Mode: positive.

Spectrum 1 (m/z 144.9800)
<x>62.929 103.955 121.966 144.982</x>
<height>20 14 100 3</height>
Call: Not annotated. RT 8.7 min.

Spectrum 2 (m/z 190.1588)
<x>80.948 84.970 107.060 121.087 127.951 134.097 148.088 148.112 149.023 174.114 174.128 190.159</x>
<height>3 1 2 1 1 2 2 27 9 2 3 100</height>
<assignment>"" "" "" "" "" "C9H12N+ loss of C4H8" "" "C10H14N+ loss of C3H6" "" "" "C12H16N+ loss of CH4" "C13H20N+ precursor"</assignment>
Call: The ion is C13H20N+. RT 9.0 min.
Structure candidates for C13H19N [M+H]+, most likely first: 3,3-dimethyl-6-propan-2-yl-1,2-dihydroindole, CC(C)c1ccc2c(c1)NCC2(C)C 0.04; 2-methyl-8-propan-2-yl-1,2,3,4-tetrahydroquinoline, CC1CCc2cccc(C(C)C)c2N1 0.04; 3,3-dimethyl-7-propan-2-yl-1,2-dihydroindole, CC(C)c1cccc2c1NCC2(C)C 0.04; other 0.88

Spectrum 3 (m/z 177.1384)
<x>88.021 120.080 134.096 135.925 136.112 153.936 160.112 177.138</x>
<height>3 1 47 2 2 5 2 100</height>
<assignment>"" "" "C9H12N+ loss of C2H5N" "" "" "" "C11H14N+ loss of NH3" "C11H17N2+ precursor"</assignment>
Call: Ion C11H17N2+, likely [M+H]+ of C11H16N2; structure open. RT 9.1 min.
Structure candidates for C11H16N2 [M+H]+, most likely first: 1-(3-Methylphenyl)piperazine, Cc1cccc(N2CCNCC2)c1 0.20; 1-(4-methylphenyl)piperazine, Cc1ccc(N2CCNCC2)cc1 0.05; Ortho-Methylphenylpiperazine, Cc1ccccc1N1CCNCC1 0.03; 1-methyl-3-phenylpiperazine, CN1CCNC(c2ccccc2)C1 0.03; other 0.69

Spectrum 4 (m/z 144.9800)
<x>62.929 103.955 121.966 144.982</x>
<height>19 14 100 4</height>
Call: No confident match or formula. RT 9.2 min.

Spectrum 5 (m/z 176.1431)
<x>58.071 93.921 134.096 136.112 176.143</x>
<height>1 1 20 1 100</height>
<assignment>"" "" "C9H12N+ loss of C3H6" "C9H14N+ loss of C3H4" "C12H18N+ precursor"</assignment>
Call: The ion is C12H18N+. RT 9.2 min.

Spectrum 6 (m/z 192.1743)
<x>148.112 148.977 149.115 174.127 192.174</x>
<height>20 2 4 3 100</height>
<assignment>"C10H14N+ loss of C3H8" "" "" "" "C13H22N+ precursor"</assignment>
Call: The ion is C13H22N+. RT 9.3 min.

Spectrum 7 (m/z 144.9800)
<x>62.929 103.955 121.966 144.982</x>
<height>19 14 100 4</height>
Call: No annotation. RT 9.4 min.

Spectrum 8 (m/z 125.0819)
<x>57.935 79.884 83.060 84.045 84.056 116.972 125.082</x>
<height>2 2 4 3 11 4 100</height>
<assignment>"" "" "C4H7N2+ loss of CH2N2" "" "C3H6N3+ loss of C2H3N" "" "C5H9N4+ precursor"</assignment>
Call: The ion is C5H9N4+. RT 10.9 min.

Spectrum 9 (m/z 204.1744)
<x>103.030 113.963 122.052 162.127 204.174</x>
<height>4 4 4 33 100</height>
<assignment>"" "" "" "C11H16N+ loss of C3H6" "C14H22N+ precursor"</assignment>
Call: The ion is C14H22N+. RT 11.7 min.

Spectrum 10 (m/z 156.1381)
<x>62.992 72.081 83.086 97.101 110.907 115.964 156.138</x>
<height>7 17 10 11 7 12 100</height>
<assignment>"" "C4H10N+ loss of C5H8O" "C6H11+ loss of C3H7NO" "C7H13+ loss of C2H5NO" "" "" "C9H18NO+ precursor"</assignment>
Call: The ion is C9H18NO+. RT 11.7 min.

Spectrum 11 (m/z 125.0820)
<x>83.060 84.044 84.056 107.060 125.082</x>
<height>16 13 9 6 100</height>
<assignment>"C4H7N2+ loss of CH2N2" "" "C3H6N3+ loss of C2H3N" "" "C5H9N4+ precursor"</assignment>
Call: The ion is C5H9N4+. RT 11.7 min.

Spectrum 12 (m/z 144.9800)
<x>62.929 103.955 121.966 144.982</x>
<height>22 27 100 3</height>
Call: Unknown. RT 11.8 min.

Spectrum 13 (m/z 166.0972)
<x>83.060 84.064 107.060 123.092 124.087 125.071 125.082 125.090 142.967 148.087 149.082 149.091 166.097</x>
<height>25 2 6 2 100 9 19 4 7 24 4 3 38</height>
<assignment>"C4H7N2+ loss of C4H5NO" "" "C6H7N2+ loss of C2H5NO" "" "C6H10N3+ loss of C2H2O" "C6H9N2O+ loss of C2H3N" "" "" "" "C8H10N3+ loss of H2O" "" "" "C8H12N3O+ precursor"</assignment>
Call: Ion C8H12N3O+, likely [M+H]+ of C8H11N3O; structure open. RT 11.8 min.
Structure candidates for C8H11N3O [M+H]+, most likely first: N-(2,5-dimethylpyrimidin-4-yl)acetamide, CC(=O)Nc1nc(C)ncc1C (in silico) 0.09; CC(=O)Nc1cnc(C)nc1C (in silico) 0.04; CC(=O)Nc1nc(C)cnc1C (in silico) 0.04; other 0.83

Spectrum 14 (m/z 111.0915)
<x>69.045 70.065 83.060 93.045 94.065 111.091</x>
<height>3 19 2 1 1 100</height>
<assignment>"C3H5N2+ loss of C3H6" "C4H8N+ loss of C2H3N" "C4H7N2+ loss of C2H4" "" "C6H8N+ loss of NH3" "C6H11N2+ precursor"</assignment>
Call: The ion is C6H11N2+. RT 11.8 min.

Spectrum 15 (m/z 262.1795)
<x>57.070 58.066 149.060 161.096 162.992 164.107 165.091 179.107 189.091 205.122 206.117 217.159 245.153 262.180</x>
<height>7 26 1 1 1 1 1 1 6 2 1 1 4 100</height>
<assignment>"C4H9+" "C3H8N+" "C9H9O2+" "C11H13O+" "" "" "C10H13O2+ loss of C6H11N" "C11H15O2+ loss of C5H9N" "C12H13O2+ loss of C4H11N" "C13H17O2+ loss of C3H7N" "C12H16NO2+ loss of C4H8" "" "C16H21O2+ loss of NH3" "C16H24NO2+ precursor"</assignment>
Call: The ion is C16H24NO2+. RT 11.8 min.

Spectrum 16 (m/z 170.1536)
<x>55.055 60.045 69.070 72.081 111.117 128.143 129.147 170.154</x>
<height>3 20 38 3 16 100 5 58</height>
<assignment>"" "C2H6NO+" "C5H9+" "" "C8H15+ loss of C2H5NO" "C8H18N+ loss of C2H2O" "" "C10H20NO+ precursor"</assignment>
Call: The ion is C10H20NO+. RT 11.8 min.

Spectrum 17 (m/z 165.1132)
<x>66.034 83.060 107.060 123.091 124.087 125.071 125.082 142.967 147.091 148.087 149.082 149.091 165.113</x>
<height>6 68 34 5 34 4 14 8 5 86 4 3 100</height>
<assignment>"C4H4N+ loss of C4H9N3" "C4H7N2+ loss of C4H6N2" "C6H7N2+ loss of C2H6N2" "C7H11N2+ loss of CH2N2" "C6H10N3+ loss of C2H3N" "" "C5H9N4+ loss of C3H4" "" "" "C8H10N3+ loss of NH3" "C7H9N4+ loss of CH4" "" "C8H13N4+ precursor"</assignment>
Call: The ion is C8H13N4+. RT 11.8 min.

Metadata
Organism: Rattus
MS platform: Q Exactive
Preparation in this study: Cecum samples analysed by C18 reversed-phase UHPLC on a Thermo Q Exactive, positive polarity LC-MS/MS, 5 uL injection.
Material: cecum
Method: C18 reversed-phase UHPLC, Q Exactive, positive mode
Study: SEED - Rat Cecum
Accession: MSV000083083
